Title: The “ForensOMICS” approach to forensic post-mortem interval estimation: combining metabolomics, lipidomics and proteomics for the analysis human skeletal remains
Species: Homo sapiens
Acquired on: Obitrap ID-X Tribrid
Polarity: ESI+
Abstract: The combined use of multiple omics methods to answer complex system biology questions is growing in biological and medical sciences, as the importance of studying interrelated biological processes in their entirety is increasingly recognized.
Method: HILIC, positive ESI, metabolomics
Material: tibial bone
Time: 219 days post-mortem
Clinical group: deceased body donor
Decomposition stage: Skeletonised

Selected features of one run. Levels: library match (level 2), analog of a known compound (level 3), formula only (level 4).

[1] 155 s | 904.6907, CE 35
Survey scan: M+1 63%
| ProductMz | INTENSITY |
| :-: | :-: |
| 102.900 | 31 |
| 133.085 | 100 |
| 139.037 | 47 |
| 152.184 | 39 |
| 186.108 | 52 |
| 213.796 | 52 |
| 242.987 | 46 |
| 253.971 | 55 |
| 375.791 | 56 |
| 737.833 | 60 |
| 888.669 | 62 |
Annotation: No annotation.

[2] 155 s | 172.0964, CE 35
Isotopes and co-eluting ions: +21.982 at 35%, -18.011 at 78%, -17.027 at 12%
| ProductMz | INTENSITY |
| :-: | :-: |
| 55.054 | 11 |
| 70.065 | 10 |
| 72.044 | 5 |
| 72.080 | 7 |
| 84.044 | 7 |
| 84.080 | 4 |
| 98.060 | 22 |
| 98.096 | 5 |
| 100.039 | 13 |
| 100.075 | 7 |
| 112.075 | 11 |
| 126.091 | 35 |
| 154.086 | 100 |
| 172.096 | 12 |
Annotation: C8H14NO3+; most likely C8H13NO3 as [M+H]+. No structure assigned. (p = 0.94).
Possible structures for C8H13NO3 [M+H]+ (probability): 4-oxo-4-pyrrolidin-1-ylbutanoic acid, O=C(O)CCC(=O)N1CCCC1 0.16; 4-(2-oxopyrrolidin-1-yl)butanoic acid, O=C(O)CCCN1CCCC1=O 0.04; none of these 0.80
Peaks: 55.054 C4H7+ loss of C4H7NO3; 70.065 C4H8N+ loss of C4H6O3; 72.044 C3H6NO+ loss of C5H8O2; 72.080 C4H10N+ loss of C4H4O3; 84.044 C4H6NO+ loss of C4H8O2; 84.080 C5H10N+ loss of C3H4O3; 98.060 C5H8NO+ loss of C3H6O2; 98.096 C6H12N+ loss of C2H2O3; 100.039 C4H6NO2+ loss of C4H8O; 100.075 C5H10NO+ loss of C3H4O2; 112.075 C6H10NO+ loss of C2H4O2; 126.091 C7H12NO+ loss of CH2O2; 154.086 C8H12NO2+ loss of H2O; 172.096 precursor

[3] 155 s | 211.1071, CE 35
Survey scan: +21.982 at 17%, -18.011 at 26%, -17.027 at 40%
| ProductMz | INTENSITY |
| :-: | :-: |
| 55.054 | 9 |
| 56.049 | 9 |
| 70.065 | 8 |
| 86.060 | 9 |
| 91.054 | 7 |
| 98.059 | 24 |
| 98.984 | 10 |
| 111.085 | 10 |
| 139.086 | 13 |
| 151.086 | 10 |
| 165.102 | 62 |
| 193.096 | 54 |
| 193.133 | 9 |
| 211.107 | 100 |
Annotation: Ion formula C10H15N2O3+; adduct and structure open. (p = 0.99).
Possible structures (probability): Pelopurin A, O=C1C2CCCN2C(=O)C2(O)CCCN12 as [M+H]+ 0.18; 5-oxo-5-[(2-oxopiperidin-3-yl)amino]pentanoic acid, O=C(O)CCCC(=O)NC1CCCNC1=O as [M+H-H2O]+ 0.05; none of these 0.77
Peaks: 55.054 C4H7+ loss of C6H8N2O3; 56.049 C3H6N+ loss of C7H9NO3; 70.065 C4H8N+ loss of C6H7NO3; 86.060 C4H8NO+ loss of C6H7NO2; 91.054 C7H7+ loss of C3H8N2O3; 98.059 C5H8NO+ loss of C5H7NO2; 139.086 C7H11N2O+ loss of C3H4O2; 151.086 C8H11N2O+ loss of C2H4O2; 165.102 C9H13N2O+ loss of CH2O2; 193.096 C10H13N2O2+ loss of H2O; 211.107 precursor

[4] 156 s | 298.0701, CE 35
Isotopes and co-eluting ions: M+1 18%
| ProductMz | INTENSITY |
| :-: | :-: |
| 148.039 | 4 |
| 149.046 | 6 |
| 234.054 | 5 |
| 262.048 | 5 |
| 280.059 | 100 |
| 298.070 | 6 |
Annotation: C16H12NO5+; most likely C16H11NO5 as [M+H]+. No structure assigned. (p = 0.86).
Peaks: 234.054 C15H8NO2+ loss of CH2O2 + H2O; 280.059 C16H10NO4+ loss of H2O; 298.070 precursor

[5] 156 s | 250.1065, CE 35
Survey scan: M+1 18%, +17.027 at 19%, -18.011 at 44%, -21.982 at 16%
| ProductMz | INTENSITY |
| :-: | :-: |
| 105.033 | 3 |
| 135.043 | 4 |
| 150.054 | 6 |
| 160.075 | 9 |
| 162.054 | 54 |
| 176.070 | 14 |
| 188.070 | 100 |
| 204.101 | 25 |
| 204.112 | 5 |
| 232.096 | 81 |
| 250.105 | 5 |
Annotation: C13H16NO4+; most likely C13H15NO4 as [M+H]+. No structure assigned. (p = 0.98).
Possible structures for C13H15NO4 [M+H]+ (probability): 5-(3-oxo-4H-1,4-benzoxazin-6-yl)pentanoic acid, O=C(O)CCCCc1ccc2c(c1)NC(=O)CO2 0.37; 5-(3-methyl-2-oxo-1,3-benzoxazol-5-yl)pentanoic acid, Cn1c(=O)oc2ccc(CCCCC(=O)O)cc21 0.06; 5-(3-methyl-2-oxo-1,3-benzoxazol-6-yl)pentanoic acid, Cn1c(=O)oc2cc(CCCCC(=O)O)ccc21 0.04; none of these 0.53
Peaks: 135.043 C8H7O2+ loss of C5H9NO2; 150.054 C8H8NO2+ loss of C5H8O2; 160.075 C10H10NO+ loss of C3H6O3; 162.054 C9H8NO2+ loss of C4H8O2; 176.070 C10H10NO2+ loss of C3H6O2; 188.070 C11H10NO2+ loss of C2H6O2; 204.101 C12H14NO2+ loss of CH2O2; 232.096 C13H14NO3+ loss of H2O; 250.105 precursor

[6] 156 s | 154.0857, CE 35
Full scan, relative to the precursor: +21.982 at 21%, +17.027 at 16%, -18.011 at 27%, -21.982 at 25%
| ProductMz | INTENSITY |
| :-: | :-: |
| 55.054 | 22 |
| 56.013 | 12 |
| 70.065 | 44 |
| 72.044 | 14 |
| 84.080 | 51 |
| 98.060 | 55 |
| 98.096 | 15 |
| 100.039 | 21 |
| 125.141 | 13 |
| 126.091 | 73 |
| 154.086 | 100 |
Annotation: Ion formula C8H12NO2+; adduct and structure open. (p = 0.99).
Peaks: 55.054 C4H7+ loss of C4H5NO2; 56.013 C2H2NO+ loss of C6H10O; 70.065 C4H8N+ loss of C4H4O2; 72.044 C3H6NO+ loss of C5H6O; 84.080 C5H10N+ loss of C3H2O2; 98.060 C5H8NO+ loss of C3H4O; 98.096 C6H12N+ loss of C2O2; 100.039 C4H6NO2+ loss of C4H6; 126.091 C7H12NO+ loss of CO; 154.086 precursor

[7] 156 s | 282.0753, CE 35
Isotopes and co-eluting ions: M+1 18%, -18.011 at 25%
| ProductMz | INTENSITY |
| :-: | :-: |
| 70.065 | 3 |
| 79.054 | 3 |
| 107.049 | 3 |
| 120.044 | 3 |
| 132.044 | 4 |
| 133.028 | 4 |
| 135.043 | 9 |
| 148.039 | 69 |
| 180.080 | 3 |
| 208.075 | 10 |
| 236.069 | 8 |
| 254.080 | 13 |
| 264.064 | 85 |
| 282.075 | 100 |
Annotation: C16H12NO4+; most likely C16H11NO4 as [M+H]+. No structure assigned. (p = 0.87).
Peaks: 120.044 C7H6NO+ loss of C9H6O3; 132.044 C8H6NO+ loss of C8H6O3; 133.028 C8H5O2+ loss of C8H7NO2; 135.043 C8H7O2+ loss of C8H5NO2; 148.039 C8H6NO2+ loss of C8H6O2; 180.080 C13H10N+ loss of C3H2O4; 208.075 C14H10NO+ loss of C2H2O3; 236.069 C15H10NO2+ loss of CH2O2; 254.080 C15H12NO3+ loss of CO; 264.064 C16H10NO3+ loss of H2O; 282.075 precursor

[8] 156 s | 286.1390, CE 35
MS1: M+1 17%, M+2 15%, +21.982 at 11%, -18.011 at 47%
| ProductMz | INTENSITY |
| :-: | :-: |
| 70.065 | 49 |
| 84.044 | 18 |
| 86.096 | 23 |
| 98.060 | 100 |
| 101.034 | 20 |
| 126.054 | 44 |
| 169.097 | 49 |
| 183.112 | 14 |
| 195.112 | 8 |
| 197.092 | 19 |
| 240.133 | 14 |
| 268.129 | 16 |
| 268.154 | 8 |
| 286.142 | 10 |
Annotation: C12H20N3O5+; most likely C12H19N3O5 as [M+H]+. No structure assigned. Likely class: Carboxylic acids and derivatives. (p = 0.95).
Possible structures for C12H19N3O5 [M+H]+ (probability): CC(NC(=O)C(C)NC(=O)C1CCCN1C=O)C(=O)O (in silico) 0.22; none of these 0.78
Peaks: 70.065 C4H8N+; 84.044 C4H6NO+; 86.096 C5H12N+; 98.060 C5H8NO+ loss of C7H12N2O4; 101.034 C3H5N2O2+ loss of C9H15NO3; 126.054 C6H8NO2+ loss of C6H12N2O3; 169.097 C8H13N2O2+ loss of C4H7NO3; 183.112 C9H15N2O2+ loss of C3H5NO3; 195.112 C10H15N2O2+ loss of C2H5NO3; 197.092 C9H13N2O3+ loss of C3H7NO2; 240.133 C11H18N3O3+ loss of CH2O2

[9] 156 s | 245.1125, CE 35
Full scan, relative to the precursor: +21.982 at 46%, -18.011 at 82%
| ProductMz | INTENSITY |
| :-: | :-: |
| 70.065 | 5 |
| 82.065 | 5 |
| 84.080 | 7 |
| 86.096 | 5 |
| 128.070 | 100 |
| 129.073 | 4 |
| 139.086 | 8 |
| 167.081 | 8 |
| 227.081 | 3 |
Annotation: C10H17N2O5+; most likely C10H16N2O5 as [M+H]+. No structure assigned. (p = 0.97).
Peaks: 70.065 C4H8N+ loss of C6H9NO5; 82.065 C5H8N+ loss of C5H9NO5; 84.080 C5H10N+ loss of C5H7NO5; 86.096 C5H12N+ loss of C5H5NO5; 128.070 C6H10NO2+ loss of C4H7NO3; 139.086 C7H11N2O+ loss of C3H6O4; 167.081 C8H11N2O2+ loss of C2H6O3

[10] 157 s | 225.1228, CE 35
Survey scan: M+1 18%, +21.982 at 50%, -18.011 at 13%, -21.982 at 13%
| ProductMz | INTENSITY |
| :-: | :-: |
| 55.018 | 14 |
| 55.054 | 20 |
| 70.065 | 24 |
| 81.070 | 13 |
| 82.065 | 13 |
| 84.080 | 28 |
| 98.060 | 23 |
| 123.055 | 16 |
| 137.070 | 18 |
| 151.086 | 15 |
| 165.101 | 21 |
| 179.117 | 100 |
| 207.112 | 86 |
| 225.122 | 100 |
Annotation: C11H17N2O3+; most likely C11H16N2O3 as [M+H]+. No structure assigned. (p = 0.84).
Peaks: 55.018 C3H3O+ loss of C8H14N2O2; 55.054 C4H7+ loss of C7H10N2O3; 70.065 C4H8N+ loss of C7H9NO3; 81.070 C6H9+ loss of C5H8N2O3; 82.065 C5H8N+ loss of C6H9NO3; 84.080 C5H10N+ loss of C6H7NO3; 98.060 C5H8NO+ loss of C6H9NO2; 123.055 C6H7N2O+ loss of C5H10O2; 137.070 C7H9N2O+ loss of C4H8O2; 151.086 C8H11N2O+ loss of C3H6O2; 165.101 C9H13N2O+ loss of C2H4O2; 179.117 C10H15N2O+ loss of CH2O2; 207.112 C11H15N2O2+ loss of H2O; 225.122 precursor

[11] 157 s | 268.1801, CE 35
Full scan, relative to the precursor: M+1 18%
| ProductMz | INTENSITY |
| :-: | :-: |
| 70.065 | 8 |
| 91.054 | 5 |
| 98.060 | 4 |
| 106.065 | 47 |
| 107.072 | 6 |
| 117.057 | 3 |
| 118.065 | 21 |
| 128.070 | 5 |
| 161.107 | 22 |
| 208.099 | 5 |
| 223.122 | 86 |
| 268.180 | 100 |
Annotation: C17H22N3+; most likely C17H21N3 as [M+H]+. No structure assigned. Likely class: Benzene and substituted derivatives. (p = 0.93).
Peaks: 70.065 C4H8N+ loss of C13H14N2; 91.054 C7H7+ loss of C10H15N3; 106.065 C7H8N+ loss of C10H14N2; 118.065 C8H8N+ loss of C9H14N2; 161.107 C10H13N2+ loss of C7H9N; 223.122 C15H15N2+ loss of C2H7N; 268.180 precursor

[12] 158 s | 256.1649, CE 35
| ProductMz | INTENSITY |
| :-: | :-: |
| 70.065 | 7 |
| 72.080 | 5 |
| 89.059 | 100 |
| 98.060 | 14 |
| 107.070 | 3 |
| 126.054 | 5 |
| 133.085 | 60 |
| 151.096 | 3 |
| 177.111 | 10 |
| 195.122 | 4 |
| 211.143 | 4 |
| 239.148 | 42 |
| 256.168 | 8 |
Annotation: Ion formula C12H22N3O3+; adduct and structure open. This ion alone may not settle the call. (p = 0.95).
Peaks: 70.065 C4H8N+ loss of C8H14N2O3; 72.080 C4H10N+ loss of C8H12N2O3; 98.060 C5H8NO+ loss of C7H14N2O2; 126.054 C6H8NO2+ loss of C6H14N2O

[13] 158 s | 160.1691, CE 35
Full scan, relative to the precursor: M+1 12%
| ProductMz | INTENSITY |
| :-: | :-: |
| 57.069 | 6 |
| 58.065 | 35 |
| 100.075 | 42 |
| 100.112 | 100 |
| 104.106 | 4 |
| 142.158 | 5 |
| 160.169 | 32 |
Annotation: C9H22NO+; most likely C9H21NO as [M+H]+. No structure assigned. (p = 0.98).
Possible structures for C9H21NO [M+H]+ (probability): 4-[butyl(methyl)amino]butan-2-ol, CCCCN(C)CCC(C)O (in silico) 0.15; none of these 0.85
Peaks: 57.069 C4H9+ loss of C5H13NO; 58.065 C3H8N+ loss of C6H14O; 100.112 C6H14N+ loss of C3H8O; 104.106 C5H14NO+ loss of C4H8; 142.158 C9H20N+ loss of H2O; 160.169 precursor

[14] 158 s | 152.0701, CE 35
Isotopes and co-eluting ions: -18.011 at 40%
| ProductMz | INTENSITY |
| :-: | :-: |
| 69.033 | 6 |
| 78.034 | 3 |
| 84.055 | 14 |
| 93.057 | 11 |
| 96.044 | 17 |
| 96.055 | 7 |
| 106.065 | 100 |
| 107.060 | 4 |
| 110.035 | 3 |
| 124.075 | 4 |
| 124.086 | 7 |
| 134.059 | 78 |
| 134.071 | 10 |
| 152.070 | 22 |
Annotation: C8H10NO2+; most likely C8H9NO2 as [M+H]+. No structure assigned. (p = 0.76).
Peaks: 69.033 C4H5O+ loss of C4H5NO; 93.057 C6H7N+•; 96.044 C5H6NO+ loss of C3H4O; 106.065 C7H8N+ loss of CH2O2; 124.075 C7H10NO+ loss of CO; 134.059 C8H8NO+ loss of H2O; 152.070 precursor

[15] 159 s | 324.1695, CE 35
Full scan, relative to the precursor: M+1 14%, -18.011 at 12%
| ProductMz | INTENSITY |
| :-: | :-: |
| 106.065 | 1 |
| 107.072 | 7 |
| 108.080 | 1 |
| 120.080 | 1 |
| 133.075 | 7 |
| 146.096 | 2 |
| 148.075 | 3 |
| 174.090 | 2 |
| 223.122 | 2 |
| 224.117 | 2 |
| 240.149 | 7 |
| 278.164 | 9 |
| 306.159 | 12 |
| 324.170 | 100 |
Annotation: C19H22N3O2+; most likely C19H21N3O2 as [M+H]+. No structure assigned. (p = 0.85).
Peaks: 106.065 C7H8N+; 107.072 C7H9N+•; 108.080 C7H10N+; 120.080 C8H10N+; 133.075 C8H9N2+ loss of C11H13NO2; 146.096 C10H12N+ loss of C9H10N2O2; 148.075 C9H10NO+ loss of C10H12N2O; 174.090 C11H12NO+ loss of C8H10N2O; 223.122 C15H15N2+ loss of C4H7NO2; 224.117 C14H14N3+ loss of C5H8O2; 240.149 C15H18N3+ loss of C4H4O2; 278.164 C18H20N3+ loss of CH2O2; 306.159 C19H20N3O+ loss of H2O; 324.170 precursor

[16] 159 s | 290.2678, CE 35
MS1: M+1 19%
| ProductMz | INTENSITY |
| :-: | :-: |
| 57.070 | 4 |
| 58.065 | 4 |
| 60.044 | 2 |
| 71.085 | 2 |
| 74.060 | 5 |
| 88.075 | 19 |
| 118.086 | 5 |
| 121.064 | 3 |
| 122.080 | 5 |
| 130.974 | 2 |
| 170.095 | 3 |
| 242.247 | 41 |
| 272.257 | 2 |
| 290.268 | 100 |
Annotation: Ion formula C16H36NO3+; adduct and structure open. (p = 0.99).
Peaks: 57.070 C4H9+; 58.065 C3H8N+; 60.044 C2H6NO+; 71.085 C5H11+; 74.060 C3H8NO+; 88.075 C4H10NO+; 118.086 C5H12NO2+ loss of C11H24O; 122.080 C4H12NO3+ loss of C12H24; 242.247 C15H32NO+ loss of CH4O2; 272.257 C16H34NO2+ loss of H2O; 290.268 precursor

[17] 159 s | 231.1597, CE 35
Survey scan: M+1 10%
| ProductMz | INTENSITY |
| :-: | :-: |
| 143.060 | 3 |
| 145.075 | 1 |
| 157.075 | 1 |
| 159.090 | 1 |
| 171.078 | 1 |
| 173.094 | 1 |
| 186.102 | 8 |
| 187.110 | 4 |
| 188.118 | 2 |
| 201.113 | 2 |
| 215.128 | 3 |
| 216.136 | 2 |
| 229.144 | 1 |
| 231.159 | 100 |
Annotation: C13H19N4+; most likely C13H18N4 as [M+H]+. No structure assigned. (p = 0.99).
Peaks: 143.060 C9H7N2+ loss of C4H12N2; 145.075 C9H9N2+ loss of C4H10N2; 157.075 C10H9N2+ loss of C3H10N2; 159.090 C10H11N2+ loss of C3H8N2; 171.078 C10H9N3+•; 173.094 C10H11N3+•; 186.102 C11H12N3+ loss of C2H7N; 187.110 C11H13N3+•; 188.118 C11H14N3+ loss of C2H5N; 201.113 C11H13N4+ loss of C2H6; 215.128 C12H15N4+ loss of CH4; 216.136 C12H16N4+•; 231.159 precursor

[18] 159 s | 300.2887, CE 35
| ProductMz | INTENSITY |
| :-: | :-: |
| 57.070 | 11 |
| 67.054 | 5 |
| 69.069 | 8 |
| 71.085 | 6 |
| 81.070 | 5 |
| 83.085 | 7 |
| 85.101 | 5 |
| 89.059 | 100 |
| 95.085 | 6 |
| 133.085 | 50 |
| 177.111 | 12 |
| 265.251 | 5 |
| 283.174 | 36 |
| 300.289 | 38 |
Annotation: Ion formula C18H38NO2+; adduct and structure open. (p = 1.00).
Peaks: 57.070 C4H9+; 67.054 C5H7+; 69.069 C5H9+; 71.085 C5H11+; 81.070 C6H9+; 83.085 C6H11+; 85.101 C6H13+; 95.085 C7H11+; 265.251 C18H33O+ loss of H2O + NH3; 300.289 precursor

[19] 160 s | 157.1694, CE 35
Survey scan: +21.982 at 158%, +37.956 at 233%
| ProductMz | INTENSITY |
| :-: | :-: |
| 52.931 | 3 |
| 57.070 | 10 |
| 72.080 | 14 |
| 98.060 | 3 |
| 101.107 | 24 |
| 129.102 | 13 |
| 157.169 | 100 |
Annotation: C9H21N2+; most likely C9H20N2 as [M+H]+. No structure assigned. (p = 0.94).
Peaks: 57.070 C4H9+ loss of C5H12N2; 72.080 C4H10N+ loss of C5H11N; 101.107 C5H13N2+ loss of C4H8; 157.169 precursor

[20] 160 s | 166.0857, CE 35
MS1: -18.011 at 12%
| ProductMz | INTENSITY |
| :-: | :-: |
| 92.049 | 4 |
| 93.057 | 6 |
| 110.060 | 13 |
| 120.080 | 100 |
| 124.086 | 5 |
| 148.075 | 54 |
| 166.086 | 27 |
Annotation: C9H12NO2+; most likely C9H11NO2 as [M+H]+. No structure assigned. Likely class: Pyridines and derivatives. (p = 0.98).
Possible structures for C9H11NO2 [M+H]+ (probability): 2-pyridin-2-ylbutanoic acid, CCC(C(=O)O)c1ccccn1 0.23; none of these 0.77
Peaks: 92.049 C6H6N+ loss of C3H6O2; 110.060 C6H8NO+ loss of C3H4O; 120.080 C8H10N+ loss of CH2O2; 148.075 C9H10NO+ loss of H2O; 166.086 precursor

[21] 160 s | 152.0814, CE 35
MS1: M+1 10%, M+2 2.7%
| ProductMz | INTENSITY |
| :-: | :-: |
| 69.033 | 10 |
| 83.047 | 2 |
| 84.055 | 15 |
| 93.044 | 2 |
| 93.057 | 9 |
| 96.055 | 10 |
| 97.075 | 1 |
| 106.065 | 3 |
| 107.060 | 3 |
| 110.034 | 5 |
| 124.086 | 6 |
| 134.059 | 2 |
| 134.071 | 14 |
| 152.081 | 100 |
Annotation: C7H10N3O+; most likely C7H9N3O as [M+H]+. No structure assigned. (p = 0.89).
Peaks: 69.033 C4H5O+ loss of C3H5N3; 84.055 C3H6N3+ loss of C4H4O; 93.044 C5H5N2+ loss of C2H5NO; 93.057 C6H7N+•; 96.055 C4H6N3+ loss of C3H4O; 97.075 C5H9N2+ loss of C2HNO; 107.060 C6H7N2+ loss of CH3NO; 110.034 C4H4N3O+ loss of C3H6; 124.086 C6H10N3+ loss of CO; 134.071 C7H8N3+ loss of H2O; 152.081 precursor

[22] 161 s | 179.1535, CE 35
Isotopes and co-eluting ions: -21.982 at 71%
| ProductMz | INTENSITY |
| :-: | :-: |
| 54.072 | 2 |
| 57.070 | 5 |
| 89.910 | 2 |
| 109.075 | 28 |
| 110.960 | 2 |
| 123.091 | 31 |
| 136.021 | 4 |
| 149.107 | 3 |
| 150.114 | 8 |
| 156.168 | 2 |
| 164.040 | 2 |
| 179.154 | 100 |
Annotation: Ion formula C11H19N2+; adduct and structure open. (p = 0.99).
Peaks: 57.070 C4H9+ loss of C7H10N2; 109.075 C6H9N2+ loss of C5H10; 123.091 C7H11N2+ loss of C4H8; 149.107 C9H13N2+ loss of C2H6; 150.114 C9H14N2+•; 179.154 precursor

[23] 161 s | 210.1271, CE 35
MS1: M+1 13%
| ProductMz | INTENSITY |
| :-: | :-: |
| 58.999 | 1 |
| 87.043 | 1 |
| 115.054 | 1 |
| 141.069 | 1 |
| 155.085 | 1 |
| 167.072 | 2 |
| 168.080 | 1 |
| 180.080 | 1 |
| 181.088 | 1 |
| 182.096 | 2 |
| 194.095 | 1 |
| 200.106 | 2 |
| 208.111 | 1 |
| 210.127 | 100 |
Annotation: Ion formula C15H16N+; adduct and structure open. (p = 0.98).
Peaks: 115.054 C9H7+ loss of C6H9N; 141.069 C11H9+ loss of C4H7N; 155.085 C12H11+ loss of C3H5N; 167.072 C12H9N+•; 168.080 C12H10N+ loss of C3H6; 180.080 C13H10N+ loss of C2H6; 181.088 C13H11N+•; 182.096 C13H12N+ loss of C2H4; 194.095 C14H12N+ loss of CH4; 210.127 precursor

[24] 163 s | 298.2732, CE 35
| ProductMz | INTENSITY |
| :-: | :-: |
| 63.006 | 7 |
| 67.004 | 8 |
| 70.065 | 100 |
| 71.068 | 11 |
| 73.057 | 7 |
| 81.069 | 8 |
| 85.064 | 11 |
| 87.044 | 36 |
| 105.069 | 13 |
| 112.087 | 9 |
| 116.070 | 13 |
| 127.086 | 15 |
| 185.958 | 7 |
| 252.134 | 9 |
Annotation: Ion formula C18H36NO2+; adduct and structure open. (p = 0.99).
Possible structures for C18H35NO2 [M+H]+ (probability): CCCCCCCCCCCCCN1CCCC1C(=O)O 0.11; CCCCCCCCCCCCCOC(=O)C1CCCN1 (in silico) 0.04; none of these 0.85
Peaks: 70.065 C4H8N+; 81.069 C6H9+; 85.064 C5H9O+; 87.044 C4H7O2+; 105.069 C8H9+ loss of C10H27NO2; 116.070 C5H10NO2+ loss of C13H26

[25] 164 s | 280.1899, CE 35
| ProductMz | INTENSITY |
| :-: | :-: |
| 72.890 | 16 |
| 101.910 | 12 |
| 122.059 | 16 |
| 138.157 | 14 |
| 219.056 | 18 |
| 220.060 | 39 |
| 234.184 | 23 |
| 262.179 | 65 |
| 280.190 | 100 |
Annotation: Ion formula C16H26NO3+; adduct and structure open. (p = 0.94).
Possible structures for C16H25NO3 [M+H]+ (probability): CC(C)C1C2C(=O)OC1C1(O)N(C)CC3CCC2C31C 0.13; CC1CC2CC34C(O)CCCN3CCCC2(O)C(=O)C14 0.03; none of these 0.84
Peaks: 122.059 C7H8NO+ loss of C9H18O2; 234.184 C15H24NO+ loss of CH2O2; 262.179 C16H24NO2+ loss of H2O; 280.190 precursor

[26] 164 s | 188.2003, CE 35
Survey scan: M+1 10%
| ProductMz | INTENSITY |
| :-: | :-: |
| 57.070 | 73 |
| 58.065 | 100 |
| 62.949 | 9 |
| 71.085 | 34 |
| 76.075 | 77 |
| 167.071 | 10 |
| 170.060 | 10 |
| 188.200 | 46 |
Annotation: C11H26NO+; most likely C11H25NO as [M+H]+. No structure assigned. Likely class: Organonitrogen compounds. (p = 1.00).
Peaks: 57.070 C4H9+ loss of C7H17NO; 58.065 C3H8N+ loss of C8H18O; 71.085 C5H11+ loss of C6H15NO; 76.075 C3H10NO+ loss of C8H16; 188.200 precursor

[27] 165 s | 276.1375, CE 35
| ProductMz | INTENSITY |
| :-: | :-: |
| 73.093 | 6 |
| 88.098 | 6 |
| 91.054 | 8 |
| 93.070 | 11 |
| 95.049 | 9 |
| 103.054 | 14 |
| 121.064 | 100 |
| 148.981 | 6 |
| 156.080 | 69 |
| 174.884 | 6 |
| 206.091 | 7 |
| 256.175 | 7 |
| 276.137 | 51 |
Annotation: C19H18NO+; most likely C19H18NO as [M]+. No structure assigned. (p = 0.93).
Peaks: 91.054 C7H7+ loss of C12H11NO; 93.070 C7H9+ loss of C12H9NO; 95.049 C6H7O+ loss of C13H11N; 103.054 C8H7+ loss of C11H11NO; 121.064 C8H9O+ loss of C11H9N; 156.080 C11H10N+ loss of C8H8O; 276.137 precursor

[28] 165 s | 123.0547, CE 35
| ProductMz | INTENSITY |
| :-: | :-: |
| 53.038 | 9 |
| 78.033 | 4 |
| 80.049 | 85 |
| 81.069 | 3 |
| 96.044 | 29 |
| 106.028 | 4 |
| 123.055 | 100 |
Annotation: Level 2: Nicotinamide | C6H6N2O | [M+H]+ | NC(=O)c1cccnc1 Stereochemistry is not determined.
Peaks: 53.038 C4H5+ loss of C2H2N2O; 78.033 C5H4N+ loss of CH3NO; 80.049 C5H6N+ loss of HNCO; 96.044 C5H6NO+ loss of HCN; 106.028 C6H4NO+ loss of NH3; 123.055 precursor

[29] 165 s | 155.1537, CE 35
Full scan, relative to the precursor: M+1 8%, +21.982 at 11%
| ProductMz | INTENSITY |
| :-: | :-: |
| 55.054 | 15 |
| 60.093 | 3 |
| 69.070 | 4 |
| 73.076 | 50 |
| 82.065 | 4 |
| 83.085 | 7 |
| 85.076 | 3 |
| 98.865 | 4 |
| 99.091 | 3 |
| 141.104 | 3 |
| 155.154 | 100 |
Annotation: C9H19N2+; most likely C9H18N2 as [M+H]+. No structure assigned. (p = 0.84).
Possible structures for C9H18N2 [M+H]+ (probability): N'-cyclohexyl-N,N-dimethylmethanimidamide, CN(C)C=NC1CCCCC1 0.06; N'-cyclohexylpropanimidamide, CCC(N)=NC1CCCCC1 0.04; N-cyclohexyl-N,N'-dimethylmethanimidamide, CN=CN(C)C1CCCCC1 0.03; none of these 0.87
Peaks: 55.054 C4H7+ loss of C5H12N2; 69.070 C5H9+ loss of C4H10N2; 73.076 C3H9N2+ loss of C6H10; 82.065 C5H8N+ loss of C4H11N; 83.085 C6H11+ loss of C3H8N2; 85.076 C4H9N2+ loss of C5H10; 99.091 C5H11N2+ loss of C4H8; 155.154 precursor

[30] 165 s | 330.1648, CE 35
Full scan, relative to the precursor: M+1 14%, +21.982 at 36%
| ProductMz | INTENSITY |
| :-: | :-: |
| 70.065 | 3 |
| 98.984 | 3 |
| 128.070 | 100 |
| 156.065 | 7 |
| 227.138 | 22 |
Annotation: C14H24N3O6+; most likely C14H23N3O6 as [M+H]+. No structure assigned. (p = 0.96).
Peaks: 128.070 C6H10NO2+; 156.065 C7H10NO3+ loss of C7H14N2O3; 227.138 C11H19N2O3+ loss of C3H5NO3

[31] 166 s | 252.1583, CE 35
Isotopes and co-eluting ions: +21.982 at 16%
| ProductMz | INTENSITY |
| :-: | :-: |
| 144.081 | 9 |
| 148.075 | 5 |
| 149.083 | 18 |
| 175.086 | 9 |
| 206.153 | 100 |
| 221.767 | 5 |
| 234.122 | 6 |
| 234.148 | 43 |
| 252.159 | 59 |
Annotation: C14H22NO3+; most likely C14H21NO3 as [M+H]+. No structure assigned. (p = 0.91).
Possible structures for C14H21NO3 [M+H]+ (probability): CC(C)CC(NCCc1ccc(O)cc1)C(=O)O 0.10; 8-(5-hydroxy-6-methyl-2-pyridinyl)octanoic acid, Cc1nc(CCCCCCCC(=O)O)ccc1O 0.06; 2-[(2-hydroxy-2-phenylethyl)amino]-4-methylpentanoic acid, CC(C)CC(NCC(O)c1ccccc1)C(=O)O 0.05; none of these 0.79
Peaks: 148.075 C9H10NO+ loss of C5H12O2; 149.083 C9H11NO+•; 206.153 C13H20NO+ loss of CH2O2; 234.148 C14H20NO2+ loss of H2O; 252.159 precursor

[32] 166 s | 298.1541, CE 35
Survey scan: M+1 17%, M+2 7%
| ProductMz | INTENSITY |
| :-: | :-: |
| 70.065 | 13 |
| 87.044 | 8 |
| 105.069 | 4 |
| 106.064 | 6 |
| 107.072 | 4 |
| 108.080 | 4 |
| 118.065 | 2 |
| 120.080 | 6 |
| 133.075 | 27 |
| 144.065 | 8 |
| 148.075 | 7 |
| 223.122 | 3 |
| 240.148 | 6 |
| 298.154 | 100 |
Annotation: C17H20N3O2+; most likely C17H19N3O2 as [M+H]+. No structure assigned. (p = 0.91).
Peaks: 70.065 C4H8N+; 87.044 C4H7O2+; 105.069 C8H9+ loss of C9H11N3O2; 106.064 C7H8N+ loss of C10H12N2O2; 107.072 C7H9N+•; 108.080 C7H10N+ loss of C10H10N2O2; 118.065 C8H8N+ loss of C9H12N2O2; 120.080 C8H10N+ loss of C9H10N2O2; 133.075 C8H9N2+ loss of C9H11NO2; 148.075 C9H10NO+ loss of C8H10N2O; 223.122 C15H15N2+ loss of C2H5NO2; 240.148 C15H18N3+ loss of C2H2O2; 298.154 precursor

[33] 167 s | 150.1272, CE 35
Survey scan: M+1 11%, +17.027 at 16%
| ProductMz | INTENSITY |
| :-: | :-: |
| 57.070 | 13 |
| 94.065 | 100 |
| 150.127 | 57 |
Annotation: Ion formula C10H16N+; adduct and structure open. May be an in-source fragment. (p = 0.99).
Peaks: 57.070 C4H9+ loss of C6H7N; 94.065 C6H8N+ loss of C4H8; 150.127 precursor
